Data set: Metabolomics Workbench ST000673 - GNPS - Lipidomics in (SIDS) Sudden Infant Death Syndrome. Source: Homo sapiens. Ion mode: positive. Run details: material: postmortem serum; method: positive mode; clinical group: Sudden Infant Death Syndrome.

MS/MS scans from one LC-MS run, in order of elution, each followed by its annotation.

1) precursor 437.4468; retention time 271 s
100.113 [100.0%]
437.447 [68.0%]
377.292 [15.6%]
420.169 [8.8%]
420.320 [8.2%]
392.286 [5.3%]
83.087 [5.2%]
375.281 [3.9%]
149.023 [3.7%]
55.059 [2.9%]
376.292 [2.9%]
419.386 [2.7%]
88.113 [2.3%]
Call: Likely formula C28H56N2O ([M+H]+, ion C28H57N2O+). (p = 0.95)

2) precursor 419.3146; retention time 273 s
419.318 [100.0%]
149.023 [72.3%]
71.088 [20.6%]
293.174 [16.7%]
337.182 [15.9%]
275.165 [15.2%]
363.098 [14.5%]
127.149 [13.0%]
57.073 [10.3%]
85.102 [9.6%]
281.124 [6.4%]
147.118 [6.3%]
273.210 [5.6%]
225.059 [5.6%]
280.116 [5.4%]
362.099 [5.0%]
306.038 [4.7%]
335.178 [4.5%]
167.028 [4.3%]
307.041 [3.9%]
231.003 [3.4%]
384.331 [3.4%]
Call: Likely formula C26H42O4 ([M+H]+, ion C26H43O4+). Class: Benzene and substituted derivatives. (p = 0.90).
Possible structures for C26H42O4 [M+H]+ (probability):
  Diisononyl phthalate, CC(C)CCCCCCOC(=O)c1ccccc1C(=O)OCCCCCCC(C)C: 0.25
  Bis(3,5,5-trimethylhexyl) phthalate, CC(CCOC(=O)c1ccccc1C(=O)OCCC(C)CC(C)(C)C)CC(C)(C)C: 0.06
  other: 0.69

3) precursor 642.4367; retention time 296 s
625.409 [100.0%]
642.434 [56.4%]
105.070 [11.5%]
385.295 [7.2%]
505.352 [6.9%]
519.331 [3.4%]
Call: Tentative composition C38H60NO7+. (p = 0.51)

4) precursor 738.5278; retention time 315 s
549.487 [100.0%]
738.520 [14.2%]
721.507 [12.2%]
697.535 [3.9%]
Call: Level 3: PG 32:1 | C38H73O10P | [M+NH4]+. Sum composition; the individual chains are not resolved.

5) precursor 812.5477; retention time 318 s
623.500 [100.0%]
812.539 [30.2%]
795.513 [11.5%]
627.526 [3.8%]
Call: PG 38:6, C44H75O10P, [M+NH4]+; phosphatidylglycerol (or its isomer BMP) by its class-specific fragments.

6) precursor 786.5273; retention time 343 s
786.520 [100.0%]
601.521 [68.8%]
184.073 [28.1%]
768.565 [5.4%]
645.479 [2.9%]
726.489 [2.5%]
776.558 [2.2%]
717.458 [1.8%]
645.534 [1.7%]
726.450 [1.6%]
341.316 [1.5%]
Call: PS 36:3, C42H76NO10P, [M+H]+; phosphatidylserine by its class-specific fragments.

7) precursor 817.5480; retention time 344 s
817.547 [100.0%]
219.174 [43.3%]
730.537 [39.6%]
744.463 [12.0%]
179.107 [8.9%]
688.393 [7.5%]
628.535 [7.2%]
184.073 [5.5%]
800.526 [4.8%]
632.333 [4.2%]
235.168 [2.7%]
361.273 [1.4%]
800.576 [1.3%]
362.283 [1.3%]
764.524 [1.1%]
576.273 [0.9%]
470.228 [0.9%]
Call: Ion formula C48H73N4O7+; adduct and structure open. Class: Benzene and substituted derivatives. (p = 0.94).
Possible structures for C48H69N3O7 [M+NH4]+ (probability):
  CC(C)(C)c1cc(Cn2c(=O)n(Cc3cc(C(C)(C)C)c(O)c(C(C)(C)C)c3)c(=O)n(Cc3cc(C(C)(C)C)c(O)c(C(C)(C)CO)c3)c2=O)cc(C(C)(C)C)c1O (in silico): 0.08
  CC(C)(C)c1cc(Cn2c(=O)n(Cc3cc(C(C)(C)C)c(O)c(C(C)(C)C)c3)c(=O)n(Cc3cc(C(C)(C)C)c(O)c(C(C)(C)C)c3O)c2=O)cc(C(C)(C)C)c1O (in silico): 0.06
  other: 0.86

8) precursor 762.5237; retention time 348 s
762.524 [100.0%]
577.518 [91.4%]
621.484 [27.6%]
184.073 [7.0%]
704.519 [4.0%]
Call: Ion formula C40H77NO10P+; adduct and structure open. Class: Glycerophospholipids. (p = 1.00)

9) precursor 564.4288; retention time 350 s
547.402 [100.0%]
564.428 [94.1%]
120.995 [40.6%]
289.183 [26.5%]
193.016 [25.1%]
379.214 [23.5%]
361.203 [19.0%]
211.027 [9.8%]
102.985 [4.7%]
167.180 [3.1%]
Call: Ion formula C30H62NO6S+; adduct and structure open. (p = 0.93)

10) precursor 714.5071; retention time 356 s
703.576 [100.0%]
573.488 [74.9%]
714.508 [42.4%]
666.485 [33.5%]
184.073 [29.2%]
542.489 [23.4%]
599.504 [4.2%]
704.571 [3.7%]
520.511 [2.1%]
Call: Level 4: C39H73NO8P+.

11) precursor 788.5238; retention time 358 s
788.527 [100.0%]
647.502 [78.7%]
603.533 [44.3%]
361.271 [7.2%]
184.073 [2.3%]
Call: Level 3: PE 40:8 | C45H74NO8P | [M+H]+.

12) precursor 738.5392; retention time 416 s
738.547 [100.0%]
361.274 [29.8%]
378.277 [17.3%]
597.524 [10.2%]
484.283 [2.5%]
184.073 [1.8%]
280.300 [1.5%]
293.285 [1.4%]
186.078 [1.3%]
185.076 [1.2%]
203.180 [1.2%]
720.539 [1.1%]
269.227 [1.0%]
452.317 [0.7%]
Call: Assigned ions: 597.524 C40H69O3+, 484.283 C25H43NO6P+, 361.274 C23H37O3+. Ion formula C42H77NO7P+; adduct and structure open. Class: Glycerophospholipids. (p = 1.00)

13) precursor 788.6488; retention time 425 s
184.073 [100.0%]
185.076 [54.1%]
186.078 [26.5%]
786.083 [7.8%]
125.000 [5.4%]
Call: [M+H]+ of PC O-37:1, C45H90NO7P (rule-based lipid annotation).

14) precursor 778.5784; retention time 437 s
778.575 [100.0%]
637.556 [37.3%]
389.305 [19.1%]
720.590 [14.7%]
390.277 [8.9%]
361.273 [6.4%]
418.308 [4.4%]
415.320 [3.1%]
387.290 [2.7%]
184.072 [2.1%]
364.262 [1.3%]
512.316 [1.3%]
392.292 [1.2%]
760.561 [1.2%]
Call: Peaks explained: 415.320 C27H43O3+, 389.305 C25H41O3+, 387.290 C25H39O3+, 361.273 C23H37O3+. Ion formula C45H81NO7P+; adduct and structure open. Class: Glycerophospholipids. (p = 0.99)

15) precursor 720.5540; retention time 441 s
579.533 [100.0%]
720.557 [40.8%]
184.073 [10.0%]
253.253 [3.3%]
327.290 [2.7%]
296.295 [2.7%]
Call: Peaks explained: 579.533 C37H71O4+, 184.073 C5H15NO4P+. Ion formula C39H79NO8P+; adduct and structure open. Class: Glycerophospholipids. (p = 1.00)

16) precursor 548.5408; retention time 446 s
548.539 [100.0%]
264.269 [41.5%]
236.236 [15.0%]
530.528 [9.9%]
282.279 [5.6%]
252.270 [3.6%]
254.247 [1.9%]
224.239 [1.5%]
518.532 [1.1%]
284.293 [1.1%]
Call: Fragment formulas: 264.269 C18H34N+, 236.236 C16H30N+. Ion formula C36H70NO2+; adduct and structure open. Class: Sphingolipids. (p = 1.00)

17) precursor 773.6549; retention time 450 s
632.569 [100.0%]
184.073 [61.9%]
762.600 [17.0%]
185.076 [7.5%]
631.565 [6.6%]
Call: sphingomyelin; SM 39:1;O2; C44H89N2O6P; [M+H]+.

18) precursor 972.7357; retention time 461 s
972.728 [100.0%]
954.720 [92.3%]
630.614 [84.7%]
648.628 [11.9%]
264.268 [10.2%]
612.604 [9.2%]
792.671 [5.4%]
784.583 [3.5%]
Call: Best formula C54H101NO13 as [M+H]+; not identified further.

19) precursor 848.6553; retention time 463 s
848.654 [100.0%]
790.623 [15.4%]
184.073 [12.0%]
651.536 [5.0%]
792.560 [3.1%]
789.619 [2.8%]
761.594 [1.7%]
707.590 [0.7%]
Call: Assigned ions: 789.619 C48H86O6P+, 184.073 C5H15NO4P+. ether phosphatidylcholine; PC O-42:6; C50H90NO7P; [M+H]+.

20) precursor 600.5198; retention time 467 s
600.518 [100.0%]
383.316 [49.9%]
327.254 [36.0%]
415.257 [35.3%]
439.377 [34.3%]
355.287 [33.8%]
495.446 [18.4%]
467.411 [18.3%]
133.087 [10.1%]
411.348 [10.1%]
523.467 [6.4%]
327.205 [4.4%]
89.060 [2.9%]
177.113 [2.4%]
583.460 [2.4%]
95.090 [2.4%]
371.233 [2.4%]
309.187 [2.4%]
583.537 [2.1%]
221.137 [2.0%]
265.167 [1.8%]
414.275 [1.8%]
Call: Ion formula C35H70NO6+; adduct and structure open. Class: Glycerolipids. (p = 1.00)

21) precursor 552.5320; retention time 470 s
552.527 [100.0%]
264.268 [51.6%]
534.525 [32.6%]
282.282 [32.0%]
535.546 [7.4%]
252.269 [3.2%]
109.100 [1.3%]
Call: [M+H]+ of Cer 18:1;O2/17:0, C35H69NO3; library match, given at the level the spectrum supports. (ceramide)

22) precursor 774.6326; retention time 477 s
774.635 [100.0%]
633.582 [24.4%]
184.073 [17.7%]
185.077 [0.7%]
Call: Fragments: 633.582 C41H77O4+, 184.073 C5H15NO4P+. [M+H]+ of PC O-36:1, C44H88NO7P. (p = 0.97)

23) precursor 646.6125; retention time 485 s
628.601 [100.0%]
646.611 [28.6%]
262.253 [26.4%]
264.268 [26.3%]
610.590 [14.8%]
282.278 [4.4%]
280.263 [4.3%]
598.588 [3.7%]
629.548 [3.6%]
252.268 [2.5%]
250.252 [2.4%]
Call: Assigned ions: 628.601 C42H78NO2+, 264.268 C18H34N+, 262.253 C18H32N+. Ion formula C42H80NO3+; adduct and structure open. Class: Sphingolipids. (p = 0.99)

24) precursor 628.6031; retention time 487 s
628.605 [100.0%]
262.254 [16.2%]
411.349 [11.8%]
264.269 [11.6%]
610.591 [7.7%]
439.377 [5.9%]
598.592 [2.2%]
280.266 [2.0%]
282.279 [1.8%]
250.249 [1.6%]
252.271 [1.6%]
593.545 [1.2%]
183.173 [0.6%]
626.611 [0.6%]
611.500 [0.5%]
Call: Assigned ions: 610.591 C42H76NO+, 264.269 C18H34N+, 262.254 C18H32N+. Ion formula C42H78NO2+; adduct and structure open. (p = 0.99)

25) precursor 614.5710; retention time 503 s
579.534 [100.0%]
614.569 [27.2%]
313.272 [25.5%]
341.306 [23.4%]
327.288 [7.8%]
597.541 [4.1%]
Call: Level 3: DG 34:0 | C37H72O5 | [M+NH4]+. Only the total of carbons and double bonds is known.
